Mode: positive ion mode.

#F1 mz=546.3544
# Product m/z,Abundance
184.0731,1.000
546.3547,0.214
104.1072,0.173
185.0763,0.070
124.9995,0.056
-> [M+H]+ of LPC 20:3, C28H52NO7P (rule-based lipid annotation). Retention 423 s.
Peaks:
m/z 546.3547 C28H53NO7P+ (precursor)
m/z 184.0731 C5H15NO4P+
m/z 124.9995 C2H6O4P+
m/z 104.1072 C5H14NO+

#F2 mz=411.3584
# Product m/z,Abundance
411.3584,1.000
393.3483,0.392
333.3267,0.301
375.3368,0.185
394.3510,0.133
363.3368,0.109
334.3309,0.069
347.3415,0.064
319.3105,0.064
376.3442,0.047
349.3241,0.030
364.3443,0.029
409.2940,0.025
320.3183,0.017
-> Best ion formula, uncertain: C24H47N2O3+. Retention 429 s.
Peaks:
m/z 411.3584 C24H47N2O3+ (precursor)
m/z 393.3483 C24H45N2O2+ (loss of H2O)
m/z 376.3442 C24H44N2O+•
m/z 375.3368 C24H43N2O+ (loss of 2 H2O)
m/z 363.3368 C23H43N2O+ (loss of CH4O2)
m/z 347.3415 C23H43N2+ (loss of CH2O2 + H2O)
m/z 333.3267 C22H41N2+ (loss of C2H6O3)
m/z 319.3105 C21H39N2+ (loss of C3H8O3)

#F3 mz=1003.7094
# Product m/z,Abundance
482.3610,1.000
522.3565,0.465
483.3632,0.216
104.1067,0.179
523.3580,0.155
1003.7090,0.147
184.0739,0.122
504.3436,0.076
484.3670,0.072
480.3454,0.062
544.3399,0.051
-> No confident match or formula. Retention 434 s.

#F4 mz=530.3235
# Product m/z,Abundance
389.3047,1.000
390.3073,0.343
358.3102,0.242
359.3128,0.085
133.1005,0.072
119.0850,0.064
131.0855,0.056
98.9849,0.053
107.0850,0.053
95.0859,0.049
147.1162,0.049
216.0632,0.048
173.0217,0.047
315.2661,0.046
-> Level 3: LPE 22:4 | C27H48NO7P | [M+H]+. Retention 436 s.
Peaks:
m/z 389.3047 C25H41O3+
m/z 358.3102 C24H40NO+
m/z 216.0632 C5H15NO6P+
m/z 173.0217 C3H10O6P+
m/z 147.1162 C11H15+
m/z 133.1005 C10H13+
m/z 131.0855 C10H11+
m/z 119.0850 C9H11+
m/z 107.0850 C8H11+
m/z 98.9849 H4O4P+
m/z 95.0859 C7H11+

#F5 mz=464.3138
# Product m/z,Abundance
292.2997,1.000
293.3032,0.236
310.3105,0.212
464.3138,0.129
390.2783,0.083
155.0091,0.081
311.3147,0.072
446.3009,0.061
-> Ion C23H47NO6P+, likely [M+H]+ of C23H46NO6P; structure open. Retention 443 s.
Peaks:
m/z 464.3138 C23H47NO6P+ (precursor)
m/z 390.2783 C20H41NO4P+ (loss of C3H6O2)
m/z 310.3105 C20H40NO+
m/z 292.2997 C20H38N+
Structure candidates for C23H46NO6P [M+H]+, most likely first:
CCCCCC=CCC=CCCCCCCCCNCCOP(=O)(O)OCC(O)CO (in silico) (0.14)
not listed (0.86)

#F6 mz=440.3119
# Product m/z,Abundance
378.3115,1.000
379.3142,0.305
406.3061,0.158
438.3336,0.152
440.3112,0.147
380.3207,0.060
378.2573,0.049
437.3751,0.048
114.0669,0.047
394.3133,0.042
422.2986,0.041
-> No annotation. Retention 448 s.

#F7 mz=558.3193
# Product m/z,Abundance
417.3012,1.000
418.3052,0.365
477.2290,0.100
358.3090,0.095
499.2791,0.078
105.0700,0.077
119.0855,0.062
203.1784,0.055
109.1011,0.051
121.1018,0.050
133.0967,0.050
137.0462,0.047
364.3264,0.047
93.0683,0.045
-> The ion is C28H49NO8P+. Retention 448 s.
Peaks:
m/z 417.3012 C26H41O4+
m/z 121.1018 C9H13+
m/z 119.0855 C9H11+
m/z 109.1011 C8H13+
m/z 105.0700 C8H9+

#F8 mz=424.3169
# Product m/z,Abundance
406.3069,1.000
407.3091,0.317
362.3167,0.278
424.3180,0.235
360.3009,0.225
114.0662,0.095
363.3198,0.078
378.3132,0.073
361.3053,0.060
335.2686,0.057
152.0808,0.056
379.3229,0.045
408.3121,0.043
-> Ion C23H42N3O4+, likely [M+H]+ of C23H41N3O4; structure open. Retention 451 s.
Peaks:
m/z 424.3180 C23H42N3O4+ (precursor)
m/z 406.3069 C23H40N3O3+ (loss of H2O)
m/z 378.3132 C22H40N3O2+ (loss of CH2O2)
m/z 362.3167 C22H40N3O+ (loss of CH2O3)
m/z 360.3009 C22H38N3O+ (loss of CH2O2 + H2O)
m/z 335.2686 C20H35N2O2+ (loss of C3H7NO2)
m/z 114.0662 C4H8N3O+

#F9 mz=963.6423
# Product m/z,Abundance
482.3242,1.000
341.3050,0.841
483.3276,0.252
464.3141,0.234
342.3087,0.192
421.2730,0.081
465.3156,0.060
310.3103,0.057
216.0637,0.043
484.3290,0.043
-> The ion is C46H97N2O14P2+. Retention 456 s.
Peaks:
m/z 482.3242 C23H49NO7P+
m/z 464.3141 C23H47NO6P+
m/z 341.3050 C21H41O3+
m/z 310.3103 C20H40NO+
m/z 216.0637 C5H15NO6P+

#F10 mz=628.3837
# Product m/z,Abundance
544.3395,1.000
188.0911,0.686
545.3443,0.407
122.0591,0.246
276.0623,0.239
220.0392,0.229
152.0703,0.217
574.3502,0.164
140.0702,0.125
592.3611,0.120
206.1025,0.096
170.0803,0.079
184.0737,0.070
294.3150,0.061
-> Unknown. Retention 457 s.

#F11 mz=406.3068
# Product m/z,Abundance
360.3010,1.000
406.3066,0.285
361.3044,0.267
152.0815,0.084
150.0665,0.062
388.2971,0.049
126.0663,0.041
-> Ion C23H40N3O3+, likely [M+H]+ of C23H39N3O3; structure open. Retention 461 s.
Peaks:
m/z 406.3066 C23H40N3O3+ (precursor)
m/z 388.2971 C23H38N3O2+ (loss of H2O)
m/z 360.3010 C22H38N3O+ (loss of CH2O2)
m/z 152.0815 C7H10N3O+
m/z 150.0665 C7H8N3O+
m/z 126.0663 C5H8N3O+

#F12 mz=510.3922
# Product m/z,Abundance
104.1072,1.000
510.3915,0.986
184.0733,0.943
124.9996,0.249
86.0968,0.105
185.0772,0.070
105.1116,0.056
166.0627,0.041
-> [M+H]+ of LPC O-18:0, C26H56NO6P; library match, given at the level the spectrum supports. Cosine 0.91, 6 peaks. Retention 471 s.
Peaks:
m/z 510.3915 C26H57NO6P+ (precursor)
m/z 184.0733 C5H15NO4P+
m/z 166.0627 C5H13NO3P+
m/z 124.9996 C2H6O4P+
m/z 104.1072 C5H14NO+
m/z 86.0968 C5H12N+

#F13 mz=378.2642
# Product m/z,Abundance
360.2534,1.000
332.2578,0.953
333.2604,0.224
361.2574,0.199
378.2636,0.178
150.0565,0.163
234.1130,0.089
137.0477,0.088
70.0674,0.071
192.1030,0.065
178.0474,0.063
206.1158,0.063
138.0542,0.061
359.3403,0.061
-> Ion C22H36NO4+, likely [M+H]+ of C22H35NO4; structure open. Retention 515 s.
Peaks:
m/z 378.2636 C22H36NO4+ (precursor)
m/z 360.2534 C22H34NO3+ (loss of H2O)
m/z 332.2578 C21H34NO2+ (loss of CH2O2)
m/z 234.1130 C13H16NO3+
m/z 192.1030 C11H14NO2+
m/z 138.0542 C7H8NO2+

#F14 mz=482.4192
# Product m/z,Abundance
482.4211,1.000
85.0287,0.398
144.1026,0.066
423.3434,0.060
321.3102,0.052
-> The ion is C29H56NO4+. Retention 528 s.
Peaks:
m/z 482.4211 C29H56NO4+ (precursor)
m/z 144.1026 C7H14NO2+
m/z 85.0287 C4H5O2+

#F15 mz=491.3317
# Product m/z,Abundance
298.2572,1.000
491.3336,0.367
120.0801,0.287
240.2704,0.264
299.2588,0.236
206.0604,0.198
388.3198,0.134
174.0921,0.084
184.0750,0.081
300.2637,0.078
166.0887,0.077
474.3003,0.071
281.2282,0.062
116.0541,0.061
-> Ion C28H47N2O3S+, likely [M+H]+ of C28H46N2O3S; structure open. Class: Carboxylic acids and derivatives. Retention 565 s.
Peaks:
m/z 491.3336 C28H47N2O3S+ (precursor)
m/z 298.2572 C18H36NS+
m/z 206.0604 C14H8NO+
m/z 184.0750 C12H10NO+
m/z 174.0921 C11H12NO+
m/z 120.0801 C8H10N+
Structure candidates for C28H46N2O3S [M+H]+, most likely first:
CCCCCCCCCCCCCCCC1NC(C(=O)NC(Cc2ccccc2)C(=O)O)CS1 (in silico) (0.19)
not listed (0.81)

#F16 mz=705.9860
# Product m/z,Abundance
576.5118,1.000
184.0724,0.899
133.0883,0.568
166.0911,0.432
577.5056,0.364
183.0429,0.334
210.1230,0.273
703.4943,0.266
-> Unknown. Retention 569 s.

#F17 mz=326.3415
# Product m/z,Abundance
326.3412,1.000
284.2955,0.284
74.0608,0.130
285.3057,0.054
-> The ion is C21H44NO+. Retention 590 s.
Peaks:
m/z 326.3412 C21H44NO+ (precursor)
m/z 284.2955 C18H38NO+ (loss of C3H6)
m/z 74.0608 C3H8NO+
Structure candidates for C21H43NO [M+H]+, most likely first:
N-propan-2-yloctadecanamide, CCCCCCCCCCCCCCCCCC(=O)NC(C)C (0.21)
16-methyl-N-propan-2-ylheptadecanamide, CC(C)CCCCCCCCCCCCCCC(=O)NC(C)C (0.08)
not listed (0.71)

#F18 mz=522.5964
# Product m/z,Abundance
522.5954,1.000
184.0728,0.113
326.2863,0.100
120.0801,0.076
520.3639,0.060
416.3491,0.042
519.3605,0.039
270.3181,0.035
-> Not annotated. Retention 590 s.

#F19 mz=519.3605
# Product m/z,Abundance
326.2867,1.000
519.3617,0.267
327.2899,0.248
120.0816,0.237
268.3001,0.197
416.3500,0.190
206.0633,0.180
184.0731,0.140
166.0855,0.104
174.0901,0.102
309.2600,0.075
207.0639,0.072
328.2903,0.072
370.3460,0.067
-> Ion C30H51N2O3S+, likely [M+H]+ of C30H50N2O3S; structure open. Retention 596 s.
Peaks:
m/z 519.3617 C30H51N2O3S+ (precursor)
m/z 370.3460 C26H44N+
m/z 326.2867 C20H40NS+
m/z 268.3001 C18H38N+
m/z 206.0633 C11H12NOS+
m/z 166.0855 C9H12NO2+
m/z 120.0816 C8H10N+
Structure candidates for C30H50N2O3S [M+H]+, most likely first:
CCCCCCCCC=CCCCCCCCCNC(CS)C(=O)NC(Cc1ccccc1)C(=O)O (in silico) (0.13)
CCCCCCCCCCCCCCCCCC1NC(C(=O)NC(Cc2ccccc2)C(=O)O)CS1 (in silico) (0.07)
not listed (0.80)

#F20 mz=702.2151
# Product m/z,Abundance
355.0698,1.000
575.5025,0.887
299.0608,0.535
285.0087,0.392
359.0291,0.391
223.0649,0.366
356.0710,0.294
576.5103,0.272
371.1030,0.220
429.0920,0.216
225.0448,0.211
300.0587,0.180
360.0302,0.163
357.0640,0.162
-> No confident match or formula. Retention 603 s.

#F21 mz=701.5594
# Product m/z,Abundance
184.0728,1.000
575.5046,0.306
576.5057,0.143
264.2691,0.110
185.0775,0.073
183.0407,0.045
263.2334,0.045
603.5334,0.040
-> Fragments are those of a sphingomyelin. Mass fits SM 34:2;O2, C39H77N2O6P, as [M+H]+. Only the total of carbons and double bonds is known. Retention 624 s.
Peaks:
m/z 264.2691 C18H34N+
m/z 263.2334 C13H31N2O3+
m/z 184.0728 C5H15NO4P+

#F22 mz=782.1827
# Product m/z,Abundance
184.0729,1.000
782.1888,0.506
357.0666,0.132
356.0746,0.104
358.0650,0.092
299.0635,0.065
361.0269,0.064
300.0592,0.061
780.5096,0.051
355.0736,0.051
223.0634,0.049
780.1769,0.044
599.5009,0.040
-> No confident match or formula. Retention 631 s.

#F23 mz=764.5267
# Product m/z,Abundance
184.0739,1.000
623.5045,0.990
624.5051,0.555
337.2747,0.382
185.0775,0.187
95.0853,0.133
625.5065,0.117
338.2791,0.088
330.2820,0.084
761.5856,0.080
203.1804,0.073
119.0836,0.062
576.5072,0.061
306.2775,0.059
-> The ion is C43H75NO8P+. Retention 634 s.
Peaks:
m/z 623.5045 C41H67O4+
m/z 337.2747 C21H37O3+
m/z 203.1804 C15H23+
m/z 184.0739 C5H15NO4P+
m/z 95.0853 C7H11+

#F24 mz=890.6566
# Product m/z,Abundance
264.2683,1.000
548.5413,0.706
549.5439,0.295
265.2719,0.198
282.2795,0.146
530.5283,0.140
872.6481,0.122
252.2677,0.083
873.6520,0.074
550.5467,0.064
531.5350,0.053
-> Ion C48H92NO13+, likely [M+H]+ of C48H91NO13; structure open. Retention 641 s.
Peaks:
m/z 872.6481 C48H90NO12+ (loss of H2O)
m/z 548.5413 C36H70NO2+
m/z 530.5283 C36H68NO+
m/z 282.2795 C18H36NO+
m/z 264.2683 C18H34N+

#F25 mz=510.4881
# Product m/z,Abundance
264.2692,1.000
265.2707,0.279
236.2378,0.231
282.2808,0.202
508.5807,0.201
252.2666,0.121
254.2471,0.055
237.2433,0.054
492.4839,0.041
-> Lipid: Cer 18:1;O2/14:0 (C32H63NO3, [M+H]+). Retention 647 s.
Peaks:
m/z 264.2692 C18H34N+
m/z 254.2471 C16H32NO+
m/z 236.2378 C16H30N+

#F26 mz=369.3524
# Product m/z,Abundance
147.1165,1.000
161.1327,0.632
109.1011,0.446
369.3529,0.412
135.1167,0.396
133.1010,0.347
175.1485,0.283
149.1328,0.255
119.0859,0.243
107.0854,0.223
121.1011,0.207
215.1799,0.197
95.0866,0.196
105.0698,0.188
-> The ion is C27H45+. Retention 662 s.
Peaks:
m/z 369.3529 C27H45+ (precursor)
m/z 215.1799 C16H23+
m/z 175.1485 C13H19+
m/z 161.1327 C12H17+
m/z 149.1328 C11H17+
m/z 147.1165 C11H15+
m/z 135.1167 C10H15+
m/z 133.1010 C10H13+
m/z 121.1011 C9H13+
m/z 119.0859 C9H11+
m/z 109.1011 C8H13+
m/z 107.0854 C8H11+
m/z 105.0698 C8H9+
m/z 95.0866 C7H11+

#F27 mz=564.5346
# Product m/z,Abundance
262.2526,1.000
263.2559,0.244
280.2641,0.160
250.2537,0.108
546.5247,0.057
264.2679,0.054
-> Ion C36H70NO3+, likely [M+H]+ of C36H69NO3; structure open. Class: Sphingolipids. Retention 686 s.
Peaks:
m/z 546.5247 C36H68NO2+ (loss of H2O)
m/z 280.2641 C18H34NO+
m/z 264.2679 C18H34N+
m/z 262.2526 C18H32N+
m/z 250.2537 C17H32N+

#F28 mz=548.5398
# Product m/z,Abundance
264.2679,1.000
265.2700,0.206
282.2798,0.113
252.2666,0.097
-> [M+H-H2O]+ of Cer 18:1;O2/18:0, C36H71NO3 (rule-based lipid annotation). Retention 725 s.
Peaks:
m/z 282.2798 C18H36NO+
m/z 264.2679 C18H34N+

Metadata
Source given for the study: food metagenome
Instrument: maXis
Study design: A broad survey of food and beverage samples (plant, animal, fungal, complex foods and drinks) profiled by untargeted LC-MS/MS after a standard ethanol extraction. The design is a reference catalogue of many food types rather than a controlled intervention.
This injection: method: C18 reverse phase UHPLC, ESI positive, Bruker maXis impact HD
Dataset: GFOP - Food - Beverage - Data set 1
Repository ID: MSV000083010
